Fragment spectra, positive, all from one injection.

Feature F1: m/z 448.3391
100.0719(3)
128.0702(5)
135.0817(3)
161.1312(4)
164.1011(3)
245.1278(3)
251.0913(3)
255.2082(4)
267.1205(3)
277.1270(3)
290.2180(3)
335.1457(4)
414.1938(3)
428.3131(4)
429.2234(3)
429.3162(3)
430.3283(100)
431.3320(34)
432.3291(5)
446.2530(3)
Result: The ion is C27H46NO4+. Class: Steroids and steroid derivatives. (p = 1.00). RT 3.9 min.
Fragment ions: m/z 128.0702 C6H10NO2+; m/z 430.3283 C27H44NO3+ (H2O lost)

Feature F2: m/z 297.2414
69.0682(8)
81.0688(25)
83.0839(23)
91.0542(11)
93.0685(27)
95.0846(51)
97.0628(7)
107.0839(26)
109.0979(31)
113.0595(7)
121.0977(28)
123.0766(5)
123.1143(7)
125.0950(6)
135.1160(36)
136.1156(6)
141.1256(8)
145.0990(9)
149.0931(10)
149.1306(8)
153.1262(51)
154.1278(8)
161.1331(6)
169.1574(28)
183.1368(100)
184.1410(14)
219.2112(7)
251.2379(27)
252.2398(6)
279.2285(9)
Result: The ion is C18H33O3+. (p = 1.00). RT 6.6 min.
Fragment ions: m/z 69.0682 C5H9+; m/z 81.0688 C6H9+; m/z 83.0839 C6H11+; m/z 91.0542 C7H7+; m/z 93.0685 C7H9+; m/z 95.0846 C7H11+; m/z 107.0839 C8H11+; m/z 113.0595 C6H9O2+; m/z 125.0950 C8H13O+; m/z 135.1160 C10H15+; m/z 153.1262 C10H17O+; m/z 161.1331 C12H17+; m/z 169.1574 C11H21O+; m/z 183.1368 C11H19O2+; m/z 219.2112 C16H27+ (C2H6O3 lost); m/z 251.2379 C17H31O+ (CH2O2 lost)

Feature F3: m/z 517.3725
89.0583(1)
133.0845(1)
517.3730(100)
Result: C26H54NaO8+; most likely C26H54O8 as [M+Na]+. No structure assigned. Class: Organooxygen compounds. Another ion of the same compound would help confirm this. (p = 0.90). RT 6.6 min.
Fragment ions: m/z 89.0583 C4H9O2+; m/z 133.0845 C6H13O3+; m/z 517.3730 C26H54NaO8+ precursor

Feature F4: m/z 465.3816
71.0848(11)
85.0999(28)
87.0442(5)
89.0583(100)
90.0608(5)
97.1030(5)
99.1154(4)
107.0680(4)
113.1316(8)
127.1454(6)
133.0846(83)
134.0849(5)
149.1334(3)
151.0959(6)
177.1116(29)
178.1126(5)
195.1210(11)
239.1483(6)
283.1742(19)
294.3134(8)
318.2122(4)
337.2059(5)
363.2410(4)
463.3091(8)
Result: C25H53O7+; most likely C25H52O7 as [M+H]+. No structure assigned. Class: Organooxygen compounds. (p = 0.97). RT 6.9 min.
Structure candidates for C25H52O7 [M+H]+, most likely first: CCCCCCCCCCCCCOCCOCCOCCOCCOCCOCCO (0.30); CC(C)CCCCCCCCCCOCCOCCOCCOCCOCCOCCO (0.05); something else (0.65)
Fragment ions: m/z 71.0848 C5H11+; m/z 85.0999 C6H13+; m/z 87.0442 C4H7O2+; m/z 97.1030 C7H13+; m/z 99.1154 C7H15+; m/z 113.1316 C8H17+; m/z 151.0959 C6H15O4+; m/z 195.1210 C8H19O5+; m/z 239.1483 C10H23O6+; m/z 283.1742 C12H27O7+

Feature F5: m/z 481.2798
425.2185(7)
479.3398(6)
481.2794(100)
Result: C24H42NaO8+; most likely C24H42O8 as [M+Na]+. No structure assigned. Another ion of the same compound would help confirm this. (p = 0.90). RT 7.8 min.
Fragment ions: m/z 425.2185 C20H34NaO8+ (C4H8 lost); m/z 481.2794 C24H42NaO8+ precursor

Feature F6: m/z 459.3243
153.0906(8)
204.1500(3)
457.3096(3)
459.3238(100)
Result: The ion is C30H44NaO2+. Another ion of the same compound would help confirm this. (p = 0.92). RT 8.5 min.

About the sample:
Source: Homo sapiens
MS platform: maXis
Preparation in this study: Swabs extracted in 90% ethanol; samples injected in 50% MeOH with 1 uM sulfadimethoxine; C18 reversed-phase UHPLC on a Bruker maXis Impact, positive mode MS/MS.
Run details: method: C18 RP-UHPLC, positive, Bruker maXis Impact; material: rectal swab; treatment: after probiotic supplement; clinical group: pregnant
Dataset: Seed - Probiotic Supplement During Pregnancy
